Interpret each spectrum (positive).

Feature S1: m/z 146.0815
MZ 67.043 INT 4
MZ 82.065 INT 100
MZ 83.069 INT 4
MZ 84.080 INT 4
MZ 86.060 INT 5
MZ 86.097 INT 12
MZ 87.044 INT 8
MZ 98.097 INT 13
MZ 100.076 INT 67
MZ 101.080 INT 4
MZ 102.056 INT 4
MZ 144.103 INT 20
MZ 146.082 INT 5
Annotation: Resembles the [M+H]+ spectrum of threonine (CC(O)C(N)C(=O)O, m/z 120.0655); the precursor differs by +C2H2. That gives C6H11NO3 ([M+H]+). Most simply C2H2 more (two carbons and a double bond), position undetermined. The link is tentative. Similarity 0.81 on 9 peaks. RT 0.3 min.
Peaks:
82.065: C5H8N+ loss of CH2O2 + H2O
86.060: C4H8NO+ loss of C2H4O2
100.076: C5H10NO+ loss of CH2O2
102.056: C4H8NO2+ loss of C2H4O
146.082: precursor

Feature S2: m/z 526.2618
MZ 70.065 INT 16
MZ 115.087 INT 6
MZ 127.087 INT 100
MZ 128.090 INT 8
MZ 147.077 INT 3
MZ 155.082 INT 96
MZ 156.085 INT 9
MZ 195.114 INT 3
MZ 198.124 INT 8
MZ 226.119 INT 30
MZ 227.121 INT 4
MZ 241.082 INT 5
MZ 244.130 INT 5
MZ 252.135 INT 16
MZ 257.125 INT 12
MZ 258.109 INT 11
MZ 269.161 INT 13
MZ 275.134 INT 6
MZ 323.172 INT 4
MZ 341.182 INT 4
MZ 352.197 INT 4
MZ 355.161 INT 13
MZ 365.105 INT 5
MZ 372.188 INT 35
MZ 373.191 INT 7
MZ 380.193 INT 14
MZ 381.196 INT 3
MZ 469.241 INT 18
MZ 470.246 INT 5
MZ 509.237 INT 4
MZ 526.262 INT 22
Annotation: Likely formula C22H35N7O8 ([M+H]+, ion C22H36N7O8+). Class: Polypeptides. Confidence 0.92. RT 0.4 min.
Peaks:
70.065: C4H8N+
115.087: C5H11N2O+
127.087: C6H11N2O+
155.082: C7H11N2O2+
198.124: C9H16N3O2+
226.119: C10H16N3O3+
252.135: C12H18N3O3+
275.134: C10H19N4O5+
341.182: C15H25N4O5+
355.161: C15H23N4O6+
372.188: C15H26N5O6+
380.193: C17H26N5O5+
469.241: C20H33N6O7+ loss of C2H3NO
509.237: C22H33N6O8+ loss of NH3
526.262: precursor
Chance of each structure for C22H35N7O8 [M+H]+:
NCC(=O)N1CCCC1C(=O)N1CCCC1C(=O)NC(CCC(N)=O)C(=O)NC(CCC(N)=O)C(=O)O (in silico), p=0.23
something else, p=0.77

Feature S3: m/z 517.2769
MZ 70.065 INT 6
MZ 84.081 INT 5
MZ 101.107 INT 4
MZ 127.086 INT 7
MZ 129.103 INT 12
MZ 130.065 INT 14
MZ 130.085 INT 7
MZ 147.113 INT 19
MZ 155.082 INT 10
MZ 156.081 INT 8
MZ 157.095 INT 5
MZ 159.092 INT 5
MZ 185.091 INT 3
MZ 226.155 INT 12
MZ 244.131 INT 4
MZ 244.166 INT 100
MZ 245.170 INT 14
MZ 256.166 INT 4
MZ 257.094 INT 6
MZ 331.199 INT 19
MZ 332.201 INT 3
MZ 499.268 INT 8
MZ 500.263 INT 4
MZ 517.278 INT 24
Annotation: Likely formula C25H36N6O6 ([M+H]+, ion C25H37N6O6+). Class: Polypeptides. Confidence 0.99. RT 1.9 min.
Peaks:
70.065: C4H8N+
84.081: C5H10N+
127.086: C6H11N2O+
129.103: C6H13N2O+
130.065: C9H8N+
147.113: C6H15N2O2+
155.082: C7H11N2O2+
156.081: C11H10N+
159.092: C10H11N2+
226.155: C11H20N3O2+
244.166: C11H22N3O3+
499.268: C25H35N6O5+ loss of H2O
517.278: precursor
Chance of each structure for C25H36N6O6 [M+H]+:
NCCCCC(NC(=O)C1CCCN1C(=O)C(CO)NC(=O)C(N)Cc1c[nH]c2ccccc12)C(=O)O (in silico), p=0.22
something else, p=0.78

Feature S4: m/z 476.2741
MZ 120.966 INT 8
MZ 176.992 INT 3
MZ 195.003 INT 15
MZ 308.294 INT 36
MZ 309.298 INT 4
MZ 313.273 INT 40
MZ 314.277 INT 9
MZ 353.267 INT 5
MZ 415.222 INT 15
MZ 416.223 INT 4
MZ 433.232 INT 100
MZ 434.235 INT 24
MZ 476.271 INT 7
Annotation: Tentative: LPE 16:0 (C21H44NO7P, [M+Na]+). Branching and the place of the chain on the backbone are not determined. Class: lysophosphatidylethanolamine. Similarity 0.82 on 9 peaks. RT 6.5 min.
Peaks:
176.992: C3H7NaO5P+
195.003: C3H9NaO6P+
313.273: C19H37O3+
353.267: C19H38NaO4+
415.222: C19H37NaO6P+ loss of C2H7NO
433.232: C19H39NaO7P+ loss of C2H5N
476.271: precursor

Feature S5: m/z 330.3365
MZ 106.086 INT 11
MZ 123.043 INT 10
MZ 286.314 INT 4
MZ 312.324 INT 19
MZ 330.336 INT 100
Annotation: Ion formula C20H44NO2+; adduct and structure open. Confidence 0.99. RT 6.5 min.
Peaks:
106.086: C4H12NO2+
312.324: C20H42NO+ loss of H2O
330.336: precursor

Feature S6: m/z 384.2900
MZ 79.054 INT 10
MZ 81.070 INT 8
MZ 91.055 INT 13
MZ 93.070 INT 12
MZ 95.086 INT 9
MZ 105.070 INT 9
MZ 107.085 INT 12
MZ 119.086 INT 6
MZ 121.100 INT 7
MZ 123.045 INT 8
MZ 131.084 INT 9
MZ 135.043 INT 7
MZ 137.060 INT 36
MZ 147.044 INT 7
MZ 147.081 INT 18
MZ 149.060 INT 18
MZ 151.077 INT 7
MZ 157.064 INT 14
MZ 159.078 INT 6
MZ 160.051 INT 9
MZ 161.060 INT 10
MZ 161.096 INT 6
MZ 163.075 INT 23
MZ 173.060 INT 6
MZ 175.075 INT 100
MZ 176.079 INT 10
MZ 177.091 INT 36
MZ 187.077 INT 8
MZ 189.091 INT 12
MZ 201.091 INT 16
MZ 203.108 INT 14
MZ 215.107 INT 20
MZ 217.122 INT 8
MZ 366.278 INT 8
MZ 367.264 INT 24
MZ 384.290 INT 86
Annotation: Best ion formula, uncertain: C25H38NO2+. Confidence 0.89. RT 6.2 min.
Peaks:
79.054: C6H7+
81.070: C6H9+
91.055: C7H7+
93.070: C7H9+
95.086: C7H11+
105.070: C8H9+
107.085: C8H11+
119.086: C9H11+
121.100: C9H13+
123.045: C7H7O2+
135.043: C8H7O2+
137.060: C8H9O2+
147.044: C9H7O2+
147.081: C10H11O+
149.060: C9H9O2+
157.064: C11H9O+
161.060: C10H9O2+
161.096: C11H13O+
163.075: C10H11O2+
173.060: C11H9O2+
175.075: C11H11O2+
177.091: C11H13O2+
187.077: C12H11O2+
189.091: C12H13O2+
201.091: C13H13O2+
215.107: C14H15O2+
217.122: C14H17O2+
366.278: C25H36NO+ loss of H2O
367.264: C25H35O2+ loss of NH3
384.290: precursor

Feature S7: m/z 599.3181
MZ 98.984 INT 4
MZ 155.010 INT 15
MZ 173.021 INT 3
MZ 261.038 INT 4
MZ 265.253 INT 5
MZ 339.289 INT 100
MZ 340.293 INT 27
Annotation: Likely formula C27H51O12P ([M+H]+, ion C27H52O12P+). Class: Glycerophospholipids. Confidence 0.99. RT 6.5 min.
Peaks:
98.984: H4O4P+
155.010: C3H8O5P+
265.253: C18H33O+
339.289: C21H39O3+

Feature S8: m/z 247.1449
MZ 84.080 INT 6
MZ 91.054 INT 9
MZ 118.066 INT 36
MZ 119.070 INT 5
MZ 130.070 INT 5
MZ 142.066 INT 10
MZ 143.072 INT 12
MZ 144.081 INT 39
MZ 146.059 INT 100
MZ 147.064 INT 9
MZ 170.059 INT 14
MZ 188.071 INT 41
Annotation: Ion formula C14H19N2O2+; adduct and structure open. Class: Carboxylic acids and derivatives. Confidence 1.00. RT 2.1 min.
Peaks:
84.080: C5H10N+
91.054: C7H7+
118.066: C8H8N+
142.066: C10H8N+
143.072: C10H9N+•
144.081: C10H10N+
146.059: C9H8NO+
170.059: C11H8NO+ loss of C3H11NO
188.071: C11H10NO2+ loss of C3H9N

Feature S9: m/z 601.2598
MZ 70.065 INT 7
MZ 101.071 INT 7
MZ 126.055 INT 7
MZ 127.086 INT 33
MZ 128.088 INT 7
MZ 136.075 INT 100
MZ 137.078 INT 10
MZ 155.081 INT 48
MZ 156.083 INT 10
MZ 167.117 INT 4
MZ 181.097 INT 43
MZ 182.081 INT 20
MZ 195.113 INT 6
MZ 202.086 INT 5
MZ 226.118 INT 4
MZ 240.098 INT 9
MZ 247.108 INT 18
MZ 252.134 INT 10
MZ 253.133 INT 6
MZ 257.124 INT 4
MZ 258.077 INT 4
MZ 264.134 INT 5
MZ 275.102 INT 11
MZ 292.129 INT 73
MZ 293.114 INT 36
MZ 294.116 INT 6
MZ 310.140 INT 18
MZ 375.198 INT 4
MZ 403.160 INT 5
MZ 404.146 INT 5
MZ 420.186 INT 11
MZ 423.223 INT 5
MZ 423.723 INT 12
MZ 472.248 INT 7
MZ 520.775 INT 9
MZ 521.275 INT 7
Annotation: Likely formula C28H36N6O9 ([M+H]+, ion C28H37N6O9+). Class: Polypeptides. Confidence 0.96. RT 2.4 min.
Peaks:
70.065: C4H8N+
101.071: C4H9N2O+
126.055: C6H8NO2+
127.086: C6H11N2O+
136.075: C8H10NO+
155.081: C7H11N2O2+
167.117: C9H15N2O+
181.097: C9H13N2O2+
182.081: C9H12NO3+
195.113: C10H15N2O2+
202.086: C12H12NO2+
226.118: C10H16N3O3+
240.098: C10H14N3O4+
247.108: C13H15N2O3+
252.134: C12H18N3O3+
253.133: C16H17N2O+
264.134: C13H18N3O3+
292.129: C14H18N3O4+
310.140: C14H20N3O5+
403.160: C19H23N4O6+
404.146: C19H22N3O7+
420.186: C19H26N5O6+
423.223: C20H31N4O6+
Chance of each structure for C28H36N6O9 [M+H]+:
NC(=O)CCC(NC(=O)C(N)Cc1ccc(O)cc1)C(=O)NC(CCC(N)=O)C(=O)NC(Cc1ccc(O)cc1)C(=O)O (in silico), p=0.22
something else, p=0.78

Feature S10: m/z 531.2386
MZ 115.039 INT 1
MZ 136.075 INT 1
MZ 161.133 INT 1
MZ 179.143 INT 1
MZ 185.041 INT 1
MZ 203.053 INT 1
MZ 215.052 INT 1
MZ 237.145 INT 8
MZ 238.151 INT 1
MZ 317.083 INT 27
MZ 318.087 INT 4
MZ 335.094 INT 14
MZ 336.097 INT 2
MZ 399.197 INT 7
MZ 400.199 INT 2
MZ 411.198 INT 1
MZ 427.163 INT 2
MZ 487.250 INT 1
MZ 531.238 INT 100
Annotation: Likely formula C23H40O12 ([M+Na]+, ion C23H40NaO12+). Confidence 0.99. RT 4.2 min.
Peaks:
115.039: C5H7O3+
179.143: C12H19O+
185.041: C6H10NaO5+
237.145: C12H22NaO3+
317.083: C11H18NaO9+
335.094: C11H20NaO10+
399.197: C18H32NaO8+
487.250: C22H40NaO10+ loss of CO2
531.238: precursor

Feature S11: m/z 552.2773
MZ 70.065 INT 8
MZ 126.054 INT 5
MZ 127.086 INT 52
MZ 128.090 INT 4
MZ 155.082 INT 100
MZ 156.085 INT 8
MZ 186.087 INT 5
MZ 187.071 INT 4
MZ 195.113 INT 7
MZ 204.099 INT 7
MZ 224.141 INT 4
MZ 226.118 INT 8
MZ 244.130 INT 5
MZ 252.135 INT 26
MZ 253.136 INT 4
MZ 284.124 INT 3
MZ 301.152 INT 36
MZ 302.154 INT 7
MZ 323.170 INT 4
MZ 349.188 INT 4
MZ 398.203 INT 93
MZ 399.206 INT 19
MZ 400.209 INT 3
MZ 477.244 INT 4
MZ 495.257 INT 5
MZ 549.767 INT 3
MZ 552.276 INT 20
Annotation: Likely formula C24H37N7O8 ([M+H]+, ion C24H38N7O8+). Class: Polypeptides. Confidence 0.98. RT 0.5 min.
Peaks:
70.065: C4H8N+
126.054: C6H8NO2+
127.086: C6H11N2O+
155.082: C7H11N2O2+
186.087: C7H12N3O3+
195.113: C10H15N2O2+
226.118: C10H16N3O3+
252.135: C12H18N3O3+
301.152: C12H21N4O5+
398.203: C17H28N5O6+
477.244: C22H33N6O6+ loss of C2H5NO2
495.257: C22H35N6O7+ loss of C2H3NO
552.276: precursor
Chance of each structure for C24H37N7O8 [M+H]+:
NCC(=O)N1CCCC1C(=O)N1CCCC1C(=O)N1CCCC1C(=O)NC(CCC(N)=O)C(=O)NCC(=O)O (in silico), p=0.22
something else, p=0.78

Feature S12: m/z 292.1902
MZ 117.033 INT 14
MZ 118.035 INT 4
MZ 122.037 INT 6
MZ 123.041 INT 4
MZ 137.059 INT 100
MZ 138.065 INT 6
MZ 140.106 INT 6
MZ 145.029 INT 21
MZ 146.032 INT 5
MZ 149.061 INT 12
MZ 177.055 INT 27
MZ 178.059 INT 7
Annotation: Ion formula C17H26NO3+; adduct and structure open. Confidence 0.99. RT 5.6 min.
Peaks:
117.033: C8H5O+
137.059: C8H9O2+
140.106: C8H14NO+
145.029: C9H5O2+
149.061: C9H9O2+
177.055: C10H9O3+

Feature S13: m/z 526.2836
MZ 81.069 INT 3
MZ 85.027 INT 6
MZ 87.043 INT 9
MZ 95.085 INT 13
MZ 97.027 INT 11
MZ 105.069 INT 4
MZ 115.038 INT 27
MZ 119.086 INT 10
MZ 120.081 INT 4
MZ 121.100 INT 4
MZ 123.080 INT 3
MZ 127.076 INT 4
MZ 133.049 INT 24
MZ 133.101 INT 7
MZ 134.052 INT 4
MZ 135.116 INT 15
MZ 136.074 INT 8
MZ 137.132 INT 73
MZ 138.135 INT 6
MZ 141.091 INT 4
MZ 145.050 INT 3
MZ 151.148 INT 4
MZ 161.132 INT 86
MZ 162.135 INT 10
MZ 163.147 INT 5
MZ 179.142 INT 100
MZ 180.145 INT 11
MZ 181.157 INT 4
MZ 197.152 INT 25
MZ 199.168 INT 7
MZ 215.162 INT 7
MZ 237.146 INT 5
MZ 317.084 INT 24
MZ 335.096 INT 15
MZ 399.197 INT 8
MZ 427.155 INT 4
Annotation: Likely formula C23H40O12 ([M+NH4]+, ion C23H44NO12+). Class: Fatty Acyls. Confidence 0.92. RT 4.2 min.
Peaks:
87.043: C4H7O2+
95.085: C7H11+
97.027: C5H5O2+
115.038: C5H7O3+
119.086: C9H11+
133.049: C5H9O4+
133.101: C10H13+
135.116: C10H15+
137.132: C10H17+
151.148: C11H19+
161.132: C12H17+
163.147: C12H19+
179.142: C12H19O+
197.152: C12H21O2+
199.168: C12H23O2+

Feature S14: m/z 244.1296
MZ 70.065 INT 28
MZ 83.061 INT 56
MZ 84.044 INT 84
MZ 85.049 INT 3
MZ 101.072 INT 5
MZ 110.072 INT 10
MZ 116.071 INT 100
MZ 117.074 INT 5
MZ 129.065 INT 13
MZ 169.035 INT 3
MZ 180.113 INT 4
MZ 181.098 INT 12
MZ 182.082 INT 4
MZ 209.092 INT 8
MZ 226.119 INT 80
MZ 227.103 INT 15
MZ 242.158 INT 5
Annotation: Ion formula C10H18N3O4+; adduct and structure open. Class: Carboxylic acids and derivatives. Confidence 1.00. RT 0.3 min.
Peaks:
70.065: C4H8N+
83.061: C4H7N2+
84.044: C4H6NO+
110.072: C5H8N3+
116.071: C5H10NO2+
129.065: C5H9N2O2+
180.113: C9H14N3O+ loss of CH2O2 + H2O
181.098: C9H13N2O2+ loss of CH5NO2
209.092: C10H13N2O3+ loss of H2O + NH3
226.119: C10H16N3O3+ loss of H2O
227.103: C10H15N2O4+ loss of NH3

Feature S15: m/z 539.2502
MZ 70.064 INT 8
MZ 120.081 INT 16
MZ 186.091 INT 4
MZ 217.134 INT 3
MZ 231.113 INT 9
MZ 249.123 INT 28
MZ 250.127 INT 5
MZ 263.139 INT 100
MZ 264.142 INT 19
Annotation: Ion formula C28H35N4O7+; adduct and structure open. Confidence 1.00. RT 3.9 min.
Peaks:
70.064: C4H8N+
120.081: C8H10N+
186.091: C12H12NO+
231.113: C13H15N2O2+
249.123: C13H17N2O3+
263.139: C14H19N2O3+

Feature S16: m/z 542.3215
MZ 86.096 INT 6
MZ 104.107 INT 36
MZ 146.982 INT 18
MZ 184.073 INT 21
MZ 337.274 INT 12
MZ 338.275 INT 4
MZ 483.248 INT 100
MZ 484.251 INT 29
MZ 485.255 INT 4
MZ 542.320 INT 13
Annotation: Likely formula C26H50NO7P ([M+Na]+, ion C26H50NNaO7P+). Class: Glycerophospholipids. Confidence 0.99. RT 6.4 min.
Peaks:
86.096: C5H12N+
104.107: C5H14NO+
146.982: C2H5NaO4P+
337.274: C21H37O3+
483.248: C23H41NaO7P+ loss of C3H9N
542.320: precursor

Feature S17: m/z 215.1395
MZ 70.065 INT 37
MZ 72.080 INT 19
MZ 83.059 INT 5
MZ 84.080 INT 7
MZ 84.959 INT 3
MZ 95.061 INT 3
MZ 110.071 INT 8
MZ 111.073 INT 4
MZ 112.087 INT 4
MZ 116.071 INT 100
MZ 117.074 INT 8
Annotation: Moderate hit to Valylproline, CC(C)C(N)C(=O)N1CCCC1C(=O)O; C10H18N2O3 as [M+H]+. The formula is firmer than the structure. Compound class: Organic acids and derivatives / Carboxylic acids and derivatives. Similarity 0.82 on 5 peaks. RT 0.6 min.
Peaks:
70.065: C4H8N+
72.080: C4H10N+
84.080: C5H10N+
116.071: C5H10NO2+ loss of C5H9NO

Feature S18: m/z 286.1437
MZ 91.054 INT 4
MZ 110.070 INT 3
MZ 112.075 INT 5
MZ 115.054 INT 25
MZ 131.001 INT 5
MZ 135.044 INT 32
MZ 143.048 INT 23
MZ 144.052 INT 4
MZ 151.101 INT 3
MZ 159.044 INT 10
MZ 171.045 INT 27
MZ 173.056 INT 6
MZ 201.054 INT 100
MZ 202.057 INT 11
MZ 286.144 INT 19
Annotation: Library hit: Piperine; C17H19NO3; [M+H]+; c12cc(C=CC=CC(=O)N3CCCCC3)ccc1OCO2. Regioisomers cannot be ruled out by MS2. Belongs to Alkaloids and derivatives. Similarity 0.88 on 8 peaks. RT 5.6 min.
Peaks:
112.075: C6H10NO+ (piece *C(=O)N1CCCCC1)
115.054: C9H7+
135.044: C8H7O2+
143.048: C10H7O+
159.044: C10H7O2+
171.045: C11H7O2+
201.054: C12H9O3+ (piece *C(=O)C=CC=Cc1ccc2c(c1)OCO2)
286.144: precursor

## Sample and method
Source: Homo sapiens
Mass spectrometer: maXis
Study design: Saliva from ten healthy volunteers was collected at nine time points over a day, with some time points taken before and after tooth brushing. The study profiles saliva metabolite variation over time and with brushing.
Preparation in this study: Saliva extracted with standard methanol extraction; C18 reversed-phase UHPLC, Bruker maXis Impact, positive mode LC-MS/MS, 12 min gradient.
This injection: material: saliva; extract: methanol; treatment: before tooth brushing; time: time point 8
Project: SEED - Saliva Metabolomics
